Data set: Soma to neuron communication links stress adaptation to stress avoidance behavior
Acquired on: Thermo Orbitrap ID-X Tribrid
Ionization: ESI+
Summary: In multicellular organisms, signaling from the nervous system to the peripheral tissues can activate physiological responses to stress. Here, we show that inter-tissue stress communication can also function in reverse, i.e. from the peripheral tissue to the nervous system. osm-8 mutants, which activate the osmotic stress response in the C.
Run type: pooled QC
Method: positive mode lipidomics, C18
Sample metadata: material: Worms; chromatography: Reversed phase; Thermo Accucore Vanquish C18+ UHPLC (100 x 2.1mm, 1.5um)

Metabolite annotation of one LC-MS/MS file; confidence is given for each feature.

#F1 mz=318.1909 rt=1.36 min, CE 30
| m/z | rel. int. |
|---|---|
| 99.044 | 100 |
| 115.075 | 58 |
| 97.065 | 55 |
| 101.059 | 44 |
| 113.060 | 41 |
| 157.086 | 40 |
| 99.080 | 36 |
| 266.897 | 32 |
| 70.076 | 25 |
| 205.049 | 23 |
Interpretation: Likely formula C15H24O6 ([M+NH4]+, ion C15H28NO6+). Confidence 0.88.
Fragment ions: 157.086: C8H13O3+; 115.075: C6H11O2+; 113.060: C6H9O2+; 101.059: C5H9O2+; 99.080: C6H11O+; 99.044: C5H7O2+; 97.065: C6H9O+

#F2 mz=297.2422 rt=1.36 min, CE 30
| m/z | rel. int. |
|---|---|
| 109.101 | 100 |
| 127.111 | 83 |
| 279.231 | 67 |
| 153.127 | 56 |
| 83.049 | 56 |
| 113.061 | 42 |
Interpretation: Composition C18H33O3+; not identified further. Confidence 0.99.
Fragment ions: 279.231: C18H31O2+ loss of H2O; 153.127: C10H17O+; 127.111: C8H15O+; 109.101: C8H13+; 83.049: C5H7O+

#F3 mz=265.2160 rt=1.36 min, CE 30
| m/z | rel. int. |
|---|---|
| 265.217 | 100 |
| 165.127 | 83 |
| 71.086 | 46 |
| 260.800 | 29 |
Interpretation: Composition C17H29O2+; not identified further. Confidence 0.90.
Fragment ions: 265.217: precursor; 165.127: C11H17O+; 71.086: C5H11+

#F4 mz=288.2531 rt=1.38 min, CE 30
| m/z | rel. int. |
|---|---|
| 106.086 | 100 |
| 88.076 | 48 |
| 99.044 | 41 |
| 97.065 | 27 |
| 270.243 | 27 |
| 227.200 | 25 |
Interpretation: Lauryl diethanolamide, CCCCCCCCCCCC(=O)N(CCO)CCO or a close isomer (C16H33NO3, [M+H]+). Likely class: Fatty Acyls. Confidence 0.95.
Fragment ions: 270.243: C16H32NO2+ loss of H2O; 227.200: C14H27O2+ loss of C2H7NO; 106.086: C4H12NO2+; 99.044: C5H7O2+; 97.065: C6H9O+; 88.076: C4H10NO+
Ranked candidates for C16H33NO3 [M+H]+: 0.15 Lauryl diethanolamide, CCCCCCCCCCCC(=O)N(CCO)CCO; 0.85 not listed

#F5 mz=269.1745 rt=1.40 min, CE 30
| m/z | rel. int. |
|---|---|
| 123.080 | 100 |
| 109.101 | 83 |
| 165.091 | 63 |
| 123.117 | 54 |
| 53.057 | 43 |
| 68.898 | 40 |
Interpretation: Composition C15H25O4+; not identified further. Confidence 0.98.
Fragment ions: 165.091: C10H13O2+; 123.117: C9H15+; 123.080: C8H11O+; 109.101: C8H13+

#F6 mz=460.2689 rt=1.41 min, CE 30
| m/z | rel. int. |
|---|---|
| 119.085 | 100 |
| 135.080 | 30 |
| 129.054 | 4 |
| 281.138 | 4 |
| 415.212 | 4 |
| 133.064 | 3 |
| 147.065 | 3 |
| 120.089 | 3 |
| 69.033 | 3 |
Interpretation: The ion is best explained as C26H38NO6+.
Fragment ions: 135.080: C9H11O+; 129.054: C6H9O3+; 119.085: C9H11+

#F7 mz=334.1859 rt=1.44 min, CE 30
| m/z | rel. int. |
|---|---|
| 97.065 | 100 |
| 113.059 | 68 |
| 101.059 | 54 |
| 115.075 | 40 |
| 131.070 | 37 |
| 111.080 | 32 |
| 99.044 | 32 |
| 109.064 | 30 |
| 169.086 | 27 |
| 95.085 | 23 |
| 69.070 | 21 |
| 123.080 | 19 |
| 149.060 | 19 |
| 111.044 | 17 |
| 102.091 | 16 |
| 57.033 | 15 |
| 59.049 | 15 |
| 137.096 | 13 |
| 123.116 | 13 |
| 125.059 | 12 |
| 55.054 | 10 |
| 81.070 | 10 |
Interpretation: Composition C15H28NO7+; not identified further. Confidence 0.98.
Fragment ions: 169.086: C9H13O3+; 149.060: C9H9O2+; 137.096: C9H13O+; 131.070: C6H11O3+; 125.059: C7H9O2+; 123.116: C9H15+; 123.080: C8H11O+; 115.075: C6H11O2+; 113.059: C6H9O2+; 111.080: C7H11O+; 111.044: C6H7O2+; 109.064: C7H9O+; 101.059: C5H9O2+; 99.044: C5H7O2+; 97.065: C6H9O+; 95.085: C7H11+; 81.070: C6H9+; 69.070: C5H9+; 59.049: C3H7O+; 57.033: C3H5O+; 55.054: C4H7+

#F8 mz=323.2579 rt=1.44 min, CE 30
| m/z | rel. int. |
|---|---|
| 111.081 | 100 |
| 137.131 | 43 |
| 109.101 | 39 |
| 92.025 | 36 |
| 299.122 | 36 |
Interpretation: Composition C20H35O3+; not identified further. Confidence 0.95.
Fragment ions: 137.131: C10H17+; 111.081: C7H11O+; 109.101: C8H13+; 92.025: C6H4O+•

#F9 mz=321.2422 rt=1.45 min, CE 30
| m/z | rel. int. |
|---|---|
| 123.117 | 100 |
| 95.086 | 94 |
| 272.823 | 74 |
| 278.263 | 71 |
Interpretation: Composition C20H33O3+; not identified further. Confidence 0.92.
Fragment ions: 123.117: C9H15+; 95.086: C7H11+
Ranked candidates: 0.18 Nuapapuin a methyl ester, COC(=O)C(C)C1CCC(C)(CCC2=C(C)CCCC2(C)C)OO1 as [M+H-H2O]+; 0.07 CC1CCC2C(C)(C)CCCC2(C)C1(O)CCC1=CC(=O)OC1 as [M+H]+; 0.05 CC1CCC(C(C)(C)OC(=O)C2CC3CC2C(C)C3C)C(=O)C1 as [M+H]+; 0.70 not listed

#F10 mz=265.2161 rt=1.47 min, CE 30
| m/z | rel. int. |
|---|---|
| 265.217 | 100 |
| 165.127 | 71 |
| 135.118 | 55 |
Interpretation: Composition C17H29O2+; not identified further. Confidence 0.96.
Fragment ions: 265.217: precursor; 165.127: C11H17O+

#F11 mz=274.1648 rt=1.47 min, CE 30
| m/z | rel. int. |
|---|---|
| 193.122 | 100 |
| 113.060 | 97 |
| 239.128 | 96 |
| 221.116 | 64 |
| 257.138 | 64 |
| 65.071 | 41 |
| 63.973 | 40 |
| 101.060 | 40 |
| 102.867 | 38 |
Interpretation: Likely formula C13H20O5 ([M+NH4]+, ion C13H24NO5+). Confidence 0.93.
Fragment ions: 257.138: C13H21O5+ loss of NH3; 239.128: C13H19O4+ loss of H2O + NH3; 221.116: C13H17O3+ loss of 2 H2O + NH3; 193.122: C12H17O2+ loss of CH7NO3; 113.060: C6H9O2+; 101.060: C5H9O2+

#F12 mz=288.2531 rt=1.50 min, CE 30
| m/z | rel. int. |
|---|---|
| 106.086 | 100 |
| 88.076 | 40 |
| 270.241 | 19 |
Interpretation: Lauryl diethanolamide, CCCCCCCCCCCC(=O)N(CCO)CCO or a close isomer (C16H33NO3, [M+H]+). Likely class: Fatty Acyls. Confidence 0.98.
Fragment ions: 106.086: C4H12NO2+; 88.076: C4H10NO+
Ranked candidates for C16H33NO3 [M+H]+: 0.16 Lauryl diethanolamide, CCCCCCCCCCCC(=O)N(CCO)CCO; 0.84 not listed

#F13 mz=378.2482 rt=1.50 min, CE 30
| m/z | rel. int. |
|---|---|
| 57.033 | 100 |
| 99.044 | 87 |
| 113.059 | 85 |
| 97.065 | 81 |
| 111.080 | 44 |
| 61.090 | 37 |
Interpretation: Composition C18H36NO7+; not identified further. Confidence 0.90.
Fragment ions: 113.059: C6H9O2+; 111.080: C7H11O+; 99.044: C5H7O2+; 97.065: C6H9O+; 57.033: C3H5O+

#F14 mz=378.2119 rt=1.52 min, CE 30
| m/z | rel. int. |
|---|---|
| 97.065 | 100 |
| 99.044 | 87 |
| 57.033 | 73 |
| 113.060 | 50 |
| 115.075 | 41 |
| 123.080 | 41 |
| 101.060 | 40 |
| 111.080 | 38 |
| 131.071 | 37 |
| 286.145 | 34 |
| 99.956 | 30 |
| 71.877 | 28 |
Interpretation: Likely formula C17H28O8 ([M+NH4]+, ion C17H32NO8+). Confidence 0.90.
Fragment ions: 123.080: C8H11O+; 115.075: C6H11O2+; 113.060: C6H9O2+; 111.080: C7H11O+; 101.060: C5H9O2+; 99.044: C5H7O2+; 97.065: C6H9O+; 57.033: C3H5O+
Ranked candidates for C17H28O8 [M+NH4]+: 0.29 C(OCC(COCC1CO1)(COCC1CO1)COCC1CO1)C1CO1; 0.05 CCC(=O)OCC(COC(=O)CC)(COC(=O)CC)COC(=O)CC; 0.66 not listed

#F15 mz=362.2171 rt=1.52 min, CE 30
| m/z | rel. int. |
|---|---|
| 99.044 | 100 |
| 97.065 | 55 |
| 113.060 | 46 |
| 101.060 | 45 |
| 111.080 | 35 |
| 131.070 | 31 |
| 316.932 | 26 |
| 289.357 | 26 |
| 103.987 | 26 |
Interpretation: Composition C17H32NO7+; not identified further. Confidence 0.97.
Fragment ions: 131.070: C6H11O3+; 113.060: C6H9O2+; 111.080: C7H11O+; 101.060: C5H9O2+; 99.044: C5H7O2+; 97.065: C6H9O+
Ranked candidates for C17H28O7 [M+NH4]+: 0.11 [6-oxo-6-(2-prop-2-enoyloxyethoxy)hexyl] 6-hydroxyhexanoate, C=CC(=O)OCCOC(=O)CCCCCOC(=O)CCCCCO; 0.04 C=CC(=O)OCCCOC(C1COC(C)(C)O1)C1COC(C)(C)O1; 0.85 not listed

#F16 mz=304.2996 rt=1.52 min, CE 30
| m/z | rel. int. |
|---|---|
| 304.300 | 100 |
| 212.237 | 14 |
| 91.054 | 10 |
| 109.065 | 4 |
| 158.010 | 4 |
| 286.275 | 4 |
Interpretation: Composition C21H38N+; not identified further. Likely class: Benzene and substituted derivatives. Confidence 1.00.
Fragment ions: 304.300: precursor; 212.237: C14H30N+ loss of C7H8; 91.054: C7H7+

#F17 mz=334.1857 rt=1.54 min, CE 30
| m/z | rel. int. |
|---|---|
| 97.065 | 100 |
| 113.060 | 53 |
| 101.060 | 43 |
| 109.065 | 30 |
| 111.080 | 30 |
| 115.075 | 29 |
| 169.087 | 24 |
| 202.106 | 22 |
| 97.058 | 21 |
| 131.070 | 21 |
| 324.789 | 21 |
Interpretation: Composition C15H28NO7+; not identified further. Confidence 0.97.
Fragment ions: 202.106: C9H16NO4+; 131.070: C6H11O3+; 115.075: C6H11O2+; 113.060: C6H9O2+; 111.080: C7H11O+; 109.065: C7H9O+; 101.060: C5H9O2+; 97.065: C6H9O+

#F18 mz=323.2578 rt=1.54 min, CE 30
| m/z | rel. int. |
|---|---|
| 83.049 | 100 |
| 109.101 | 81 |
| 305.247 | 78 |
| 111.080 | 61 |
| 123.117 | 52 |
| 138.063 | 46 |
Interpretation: Composition C20H35O3+; not identified further. Confidence 1.00.
Fragment ions: 305.247: C20H33O2+ loss of H2O; 123.117: C9H15+; 111.080: C7H11O+; 109.101: C8H13+; 83.049: C5H7O+

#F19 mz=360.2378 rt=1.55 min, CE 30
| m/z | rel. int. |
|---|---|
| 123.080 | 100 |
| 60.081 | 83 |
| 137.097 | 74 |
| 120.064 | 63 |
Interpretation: Composition C18H34NO6+; not identified further. Confidence 0.95.
Fragment ions: 137.097: C9H13O+; 123.080: C8H11O+; 120.064: C4H10NO3+; 60.081: C3H10N+

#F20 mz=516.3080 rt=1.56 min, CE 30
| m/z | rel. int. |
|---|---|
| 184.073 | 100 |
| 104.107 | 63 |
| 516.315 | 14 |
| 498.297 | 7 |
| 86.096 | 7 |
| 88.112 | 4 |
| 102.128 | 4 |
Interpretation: Fragments are those of a lysophosphatidylcholine. Mass fits LPC 18:4, C26H46NO7P, as [M+H]+. The chain is known only by its carbons and double bonds.
Fragment ions: 498.297: C26H45NO6P+ loss of H2O; 184.073: C5H15NO4P+; 104.107: C5H14NO+; 86.096: C5H12N+
